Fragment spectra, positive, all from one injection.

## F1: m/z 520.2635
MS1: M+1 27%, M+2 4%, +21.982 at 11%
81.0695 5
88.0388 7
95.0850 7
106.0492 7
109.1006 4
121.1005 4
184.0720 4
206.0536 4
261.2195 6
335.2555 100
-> The ion is C24H43NO9P+. Class: Glycerophospholipids. Estimated probability 1.00. It comes off at 94 s. Energy setting: 27.
Fragment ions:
  81.0695: C6H9+
  88.0388: C3H6NO2+
  95.0850: C7H11+
  106.0492: C3H8NO3+
  109.1006: C8H13+
  184.0720: C5H15NO4P+
  261.2195: C18H29O+
  335.2555: C21H35O3+

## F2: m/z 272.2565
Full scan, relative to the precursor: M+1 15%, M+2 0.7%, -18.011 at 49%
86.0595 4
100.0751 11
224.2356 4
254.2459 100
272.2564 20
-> Ion C16H34NO2+, likely [M+H]+ of C16H33NO2; structure open. Estimated probability 0.97. It comes off at 90 s. Energy setting: 27.
Fragment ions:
  100.0751: C5H10NO+
  254.2459: C16H32NO+ (H2O lost)
  272.2564: C16H34NO2+ (precursor)

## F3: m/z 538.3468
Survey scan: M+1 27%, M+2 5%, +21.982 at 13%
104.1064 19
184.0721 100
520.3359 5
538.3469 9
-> Ion C26H53NO8P+, likely [M+H]+ of C26H52NO8P; structure open. Class: Glycerophospholipids. Estimated probability 0.98. It comes off at 99 s. Energy setting: 27.
Fragment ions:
  104.1064: C5H14NO+
  184.0721: C5H15NO4P+
  520.3359: C26H51NO7P+ (H2O lost)
  538.3469: C26H53NO8P+ (precursor)

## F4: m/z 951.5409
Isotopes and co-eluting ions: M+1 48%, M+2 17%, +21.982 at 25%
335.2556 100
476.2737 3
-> No annotation. It comes off at 110 s. Energy setting: 27.

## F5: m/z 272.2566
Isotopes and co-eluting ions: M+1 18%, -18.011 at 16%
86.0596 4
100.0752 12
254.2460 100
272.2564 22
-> Ion C16H34NO2+, likely [M+H]+ of C16H33NO2; structure open. Estimated probability 0.81. It comes off at 83 s. Energy setting: 27.
Structure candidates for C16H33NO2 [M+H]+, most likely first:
  CCCCCCCCCCCCN1CCOC(O)C1 (in silico) (11%)
  other (89%)
Fragment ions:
  86.0596: C4H8NO+
  100.0752: C5H10NO+
  254.2460: C16H32NO+ (H2O lost)
  272.2564: C16H34NO2+ (precursor)

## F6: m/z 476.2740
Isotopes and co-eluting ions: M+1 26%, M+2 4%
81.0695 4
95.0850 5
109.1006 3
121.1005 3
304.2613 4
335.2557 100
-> The ion is C23H43NO7P+. Class: Glycerophospholipids. Estimated probability 0.97. It comes off at 115 s. Energy setting: 27.
Fragment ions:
  95.0850: C7H11+
  335.2557: C21H35O3+

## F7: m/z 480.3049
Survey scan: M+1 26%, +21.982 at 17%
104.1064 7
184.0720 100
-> [M+H]+ of LPC 15:1, C23H46NO7P; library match, given at the level the spectrum supports. Compound class: lysophosphatidylcholine. It comes off at 116 s. Energy setting: 27.
Fragment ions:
  104.1064: C5H14NO+
  184.0720: C5H15NO4P+

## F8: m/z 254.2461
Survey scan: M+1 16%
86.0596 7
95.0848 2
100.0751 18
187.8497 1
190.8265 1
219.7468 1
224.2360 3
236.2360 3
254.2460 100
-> The ion is C16H32NO+. Estimated probability 1.00. It comes off at 85 s. Energy setting: 27.
Fragment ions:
  86.0596: C4H8NO+
  95.0848: C7H11+
  100.0751: C5H10NO+
  224.2360: C15H30N+ (CH2O lost)
  236.2360: C16H30N+ (H2O lost)
  254.2460: C16H32NO+ (precursor)

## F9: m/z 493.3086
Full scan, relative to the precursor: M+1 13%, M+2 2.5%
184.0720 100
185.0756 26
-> No confident match or formula. It comes off at 91 s. Energy setting: 27.

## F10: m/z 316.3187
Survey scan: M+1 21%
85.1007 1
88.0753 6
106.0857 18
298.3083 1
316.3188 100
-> The ion is C19H42NO2+. Estimated probability 1.00. It comes off at 114 s. Energy setting: 27.
Fragment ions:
  85.1007: C6H13+
  298.3083: C19H40NO+ (H2O lost)
  316.3188: C19H42NO2+ (precursor)

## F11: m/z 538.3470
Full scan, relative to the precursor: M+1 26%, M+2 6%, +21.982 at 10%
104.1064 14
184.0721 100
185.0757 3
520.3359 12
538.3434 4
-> Ion C26H53NO8P+, likely [M+H]+ of C26H52NO8P; structure open. Class: Glycerophospholipids. Estimated probability 0.97. It comes off at 80 s. Energy setting: 27.
Fragment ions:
  104.1064: C5H14NO+
  184.0721: C5H15NO4P+
  520.3359: C26H51NO7P+ (H2O lost)
  538.3434: C26H53NO8P+ (precursor)

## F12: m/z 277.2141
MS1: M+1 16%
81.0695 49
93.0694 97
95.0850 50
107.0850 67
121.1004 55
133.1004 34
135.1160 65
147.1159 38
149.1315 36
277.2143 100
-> The ion is C18H29O2+. Estimated probability 1.00. It comes off at 81 s. Energy setting: 27.
Fragment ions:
  81.0695: C6H9+
  93.0694: C7H9+
  95.0850: C7H11+
  107.0850: C8H11+
  121.1004: C9H13+
  133.1004: C10H13+
  135.1160: C10H15+
  147.1159: C11H15+
  149.1315: C11H17+
  277.2143: C18H29O2+ (precursor)

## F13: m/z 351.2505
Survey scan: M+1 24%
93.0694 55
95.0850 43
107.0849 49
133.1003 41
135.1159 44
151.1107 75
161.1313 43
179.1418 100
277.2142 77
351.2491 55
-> The ion is C21H35O4+. Estimated probability 1.00. It comes off at 98 s. Energy setting: 27.
Fragment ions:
  93.0694: C7H9+
  95.0850: C7H11+
  107.0849: C8H11+
  133.1003: C10H13+
  135.1159: C10H15+
  151.1107: C10H15O+
  161.1313: C12H17+
  179.1418: C12H19O+
  277.2142: C18H29O2+ (C3H6O2 lost)
  351.2491: C21H35O4+ (precursor)

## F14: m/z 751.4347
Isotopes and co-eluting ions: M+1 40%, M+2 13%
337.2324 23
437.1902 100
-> Not annotated. It comes off at 89 s. Energy setting: 27.

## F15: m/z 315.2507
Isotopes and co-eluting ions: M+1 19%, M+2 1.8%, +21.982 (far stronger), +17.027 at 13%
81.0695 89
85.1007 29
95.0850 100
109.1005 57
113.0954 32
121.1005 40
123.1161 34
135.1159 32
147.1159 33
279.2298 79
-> Ion C18H35O4+, likely [M+H]+ of C18H34O4; structure open. Estimated probability 0.80. It comes off at 88 s. Energy setting: 27.
Structure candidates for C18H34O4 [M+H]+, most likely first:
  18-hydroxy-(9,10)-epoxy-octadecanoate, O=C(O)CCCCCCCC1OC1CCCCCCCCO (10%)
  other (90%)
Fragment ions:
  81.0695: C6H9+
  85.1007: C6H13+
  95.0850: C7H11+
  109.1005: C8H13+
  113.0954: C7H13O+
  121.1005: C9H13+
  123.1161: C9H15+
  135.1159: C10H15+
  147.1159: C11H15+
  279.2298: C18H31O2+ (2 H2O lost)

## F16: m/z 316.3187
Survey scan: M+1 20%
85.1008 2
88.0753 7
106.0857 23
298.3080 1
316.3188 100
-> The ion is C19H42NO2+. Estimated probability 1.00. It comes off at 99 s. Energy setting: 27.
Fragment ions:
  85.1008: C6H13+
  316.3188: C19H42NO2+ (precursor)

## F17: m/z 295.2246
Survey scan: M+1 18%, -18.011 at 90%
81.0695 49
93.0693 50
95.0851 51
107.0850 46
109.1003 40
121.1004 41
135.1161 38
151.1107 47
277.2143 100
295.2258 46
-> Best ion formula, uncertain: C18H31O3+. Estimated probability 0.80. It comes off at 98 s. Energy setting: 27.
Fragment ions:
  81.0695: C6H9+
  93.0693: C7H9+
  95.0851: C7H11+
  107.0850: C8H11+
  109.1003: C8H13+
  121.1004: C9H13+
  135.1161: C10H15+
  151.1107: C10H15O+
  277.2143: C18H29O2+ (H2O lost)
  295.2258: C18H31O3+ (precursor)

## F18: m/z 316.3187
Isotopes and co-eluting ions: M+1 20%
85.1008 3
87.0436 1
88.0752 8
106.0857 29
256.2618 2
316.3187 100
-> The ion is C19H42NO2+. Estimated probability 1.00. It comes off at 92 s. Energy setting: 27.
Fragment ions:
  85.1008: C6H13+
  87.0436: C4H7O2+
  256.2618: C16H34NO+ (C3H8O lost)
  316.3187: C19H42NO2+ (precursor)

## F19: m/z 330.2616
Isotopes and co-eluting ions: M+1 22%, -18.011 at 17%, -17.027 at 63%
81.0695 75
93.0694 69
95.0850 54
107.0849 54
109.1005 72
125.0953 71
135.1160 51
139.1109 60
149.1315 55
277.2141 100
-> The ion is C18H36NO4+. Estimated probability 1.00. It comes off at 78 s. Energy setting: 27.
Fragment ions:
  81.0695: C6H9+
  93.0694: C7H9+
  95.0850: C7H11+
  107.0849: C8H11+
  109.1005: C8H13+
  125.0953: C8H13O+
  135.1160: C10H15+
  139.1109: C9H15O+
  149.1315: C11H17+
  277.2141: C18H29O2+ (2 H2O + NH3 lost)

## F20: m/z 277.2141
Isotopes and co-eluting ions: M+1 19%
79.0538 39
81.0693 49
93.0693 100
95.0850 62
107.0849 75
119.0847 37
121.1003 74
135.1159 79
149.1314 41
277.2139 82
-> The ion is C18H29O2+. Estimated probability 1.00. It comes off at 96 s. Energy setting: 27.
Fragment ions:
  79.0538: C6H7+
  81.0693: C6H9+
  93.0693: C7H9+
  95.0850: C7H11+
  107.0849: C8H11+
  119.0847: C9H11+
  121.1003: C9H13+
  135.1159: C10H15+
  149.1314: C11H17+
  277.2139: C18H29O2+ (precursor)

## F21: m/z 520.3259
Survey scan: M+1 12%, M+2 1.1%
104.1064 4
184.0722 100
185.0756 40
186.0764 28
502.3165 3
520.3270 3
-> Unassigned. It comes off at 107 s. Energy setting: 27.

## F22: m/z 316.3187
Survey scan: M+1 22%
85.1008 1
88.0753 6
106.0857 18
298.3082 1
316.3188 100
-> The ion is C19H42NO2+. Estimated probability 1.00. It comes off at 107 s. Energy setting: 27.
Fragment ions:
  85.1008: C6H13+
  298.3082: C19H40NO+ (H2O lost)
  316.3188: C19H42NO2+ (precursor)

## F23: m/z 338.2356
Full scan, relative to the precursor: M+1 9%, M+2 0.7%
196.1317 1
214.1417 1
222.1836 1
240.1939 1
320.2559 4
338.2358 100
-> Unknown. It comes off at 86 s. Energy setting: 27.

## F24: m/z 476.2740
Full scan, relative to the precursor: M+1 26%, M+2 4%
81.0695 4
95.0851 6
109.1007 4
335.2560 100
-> The ion is C23H43NO7P+. Class: Glycerophospholipids. Estimated probability 0.97. It comes off at 99 s. Energy setting: 27.
Fragment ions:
  95.0851: C7H11+
  335.2560: C21H35O3+

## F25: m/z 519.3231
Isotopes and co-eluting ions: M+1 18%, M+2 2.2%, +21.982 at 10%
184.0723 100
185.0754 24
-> No annotation. It comes off at 106 s. Energy setting: 27.

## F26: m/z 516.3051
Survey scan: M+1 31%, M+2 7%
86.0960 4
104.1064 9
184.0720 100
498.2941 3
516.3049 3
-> [M+H]+ of LPC 18:4, C26H46NO7P. Estimated probability 0.92. It comes off at 92 s. Energy setting: 27.
Fragment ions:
  104.1064: C5H14NO+
  184.0720: C5H15NO4P+
  516.3049: C26H47NO7P+ (precursor)

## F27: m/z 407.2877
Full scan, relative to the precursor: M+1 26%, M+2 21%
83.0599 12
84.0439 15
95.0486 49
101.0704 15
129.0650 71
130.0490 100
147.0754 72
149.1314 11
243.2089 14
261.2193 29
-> Level 3: C23H38N2O4 | [M+H]+ | FA 18:3 amide of glutamine or isomer. Class: N-acyl amide. It comes off at 84 s. Energy setting: 27.
Fragment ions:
  83.0599: C4H7N2+
  84.0439: C4H6NO+
  101.0704: C4H9N2O+
  129.0650: C5H9N2O2+
  130.0490: C5H8NO3+
  147.0754: C5H11N2O3+
  149.1314: C11H17+
  243.2089: C18H27+
  261.2193: C18H29O+

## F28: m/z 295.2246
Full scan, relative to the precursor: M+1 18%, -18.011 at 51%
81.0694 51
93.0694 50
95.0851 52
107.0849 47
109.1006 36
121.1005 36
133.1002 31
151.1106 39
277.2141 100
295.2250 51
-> The ion is C16H32NaO3+. Another ion of the same compound would help confirm this. Estimated probability 0.97. It comes off at 90 s. Energy setting: 27.
Fragment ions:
  81.0694: C6H9+
  93.0694: C7H9+
  95.0851: C7H11+
  107.0849: C8H11+
  109.1006: C8H13+
  121.1005: C9H13+
  133.1002: C10H13+
  151.1106: C10H15O+
  277.2141: C16H30NaO2+ (H2O lost)
  295.2250: C16H32NaO3+ (precursor)

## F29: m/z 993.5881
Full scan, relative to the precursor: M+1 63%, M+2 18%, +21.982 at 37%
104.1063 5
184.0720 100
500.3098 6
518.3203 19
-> No confident match or formula. It comes off at 108 s. Energy setting: 27.

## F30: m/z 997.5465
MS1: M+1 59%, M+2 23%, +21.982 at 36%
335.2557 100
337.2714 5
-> Unknown. It comes off at 103 s. Energy setting: 27.

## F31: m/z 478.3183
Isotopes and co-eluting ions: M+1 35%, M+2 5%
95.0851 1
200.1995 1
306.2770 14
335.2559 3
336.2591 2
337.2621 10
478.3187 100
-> Unknown. It comes off at 105 s. Energy setting: 27.

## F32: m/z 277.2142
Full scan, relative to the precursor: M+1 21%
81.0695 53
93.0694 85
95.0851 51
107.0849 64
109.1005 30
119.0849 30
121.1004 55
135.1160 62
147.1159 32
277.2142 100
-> The ion is C16H30NaO2+. Another ion of the same compound would help confirm this. Estimated probability 0.98. It comes off at 88 s. Energy setting: 27.
Fragment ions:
  81.0695: C6H9+
  93.0694: C7H9+
  95.0851: C7H11+
  107.0849: C8H11+
  109.1005: C8H13+
  119.0849: C9H11+
  121.1004: C9H13+
  135.1160: C10H15+
  147.1159: C11H15+
  277.2142: C16H30NaO2+ (precursor)

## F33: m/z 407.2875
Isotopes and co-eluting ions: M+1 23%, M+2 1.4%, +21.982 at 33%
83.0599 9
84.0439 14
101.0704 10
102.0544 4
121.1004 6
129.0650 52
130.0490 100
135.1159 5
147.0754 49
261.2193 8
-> [M+H]+ of FA 18:3 amide of glutamine, C23H38N2O4; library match, given at the level the spectrum supports. Compound class: N-acyl amide. It comes off at 115 s. Energy setting: 27.
Fragment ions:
  83.0599: C4H7N2+
  84.0439: C4H6NO+
  101.0704: C4H9N2O+
  102.0544: C4H8NO2+
  121.1004: C9H13+
  129.0650: C5H9N2O2+
  130.0490: C5H8NO3+
  135.1159: C10H15+
  147.0754: C5H11N2O3+
  261.2193: C18H29O+

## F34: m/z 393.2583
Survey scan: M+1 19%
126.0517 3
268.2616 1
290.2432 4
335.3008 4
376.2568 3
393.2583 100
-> Unknown. It comes off at 113 s. Energy setting: 27.

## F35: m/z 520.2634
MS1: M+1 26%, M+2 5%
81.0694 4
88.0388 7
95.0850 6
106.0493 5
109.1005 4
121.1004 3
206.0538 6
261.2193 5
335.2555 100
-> The ion is C24H43NO9P+. Class: Glycerophospholipids. Estimated probability 0.99. It comes off at 87 s. Energy setting: 27.
Fragment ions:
  88.0388: C3H6NO2+
  95.0850: C7H11+
  106.0493: C3H8NO3+
  109.1005: C8H13+
  261.2193: C18H29O+
  335.2555: C21H35O3+

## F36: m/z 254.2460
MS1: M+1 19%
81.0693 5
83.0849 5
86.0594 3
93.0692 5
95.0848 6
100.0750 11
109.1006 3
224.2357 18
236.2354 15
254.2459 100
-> The ion is C16H32NO+. Estimated probability 0.98. It comes off at 92 s. Energy setting: 27.
Fragment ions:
  81.0693: C6H9+
  83.0849: C6H11+
  86.0594: C4H8NO+
  93.0692: C7H9+
  95.0848: C7H11+
  100.0750: C5H10NO+
  109.1006: C8H13+
  224.2357: C15H30N+ (CH2O lost)
  236.2354: C16H30N+ (H2O lost)
  254.2459: C16H32NO+ (precursor)

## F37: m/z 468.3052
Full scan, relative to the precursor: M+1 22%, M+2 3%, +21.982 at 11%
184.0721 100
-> The ion is C22H47NO7P+. Class: Glycerophospholipids. Estimated probability 1.00. It comes off at 111 s. Energy setting: 27.
Fragment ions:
  184.0721: C5H15NO4P+

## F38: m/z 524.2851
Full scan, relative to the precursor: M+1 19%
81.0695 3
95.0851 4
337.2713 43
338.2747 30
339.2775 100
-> Unassigned. It comes off at 100 s. Energy setting: 27.

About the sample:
Source: Helicoverpa armigera
Instrument: Thermo Fusion Tribrid Orbitrap
Treatment: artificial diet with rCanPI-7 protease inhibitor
Material: whole larvae
Medium: artificial diet
Method: positive mode
Time: early response (0.5-6 h)
Sample: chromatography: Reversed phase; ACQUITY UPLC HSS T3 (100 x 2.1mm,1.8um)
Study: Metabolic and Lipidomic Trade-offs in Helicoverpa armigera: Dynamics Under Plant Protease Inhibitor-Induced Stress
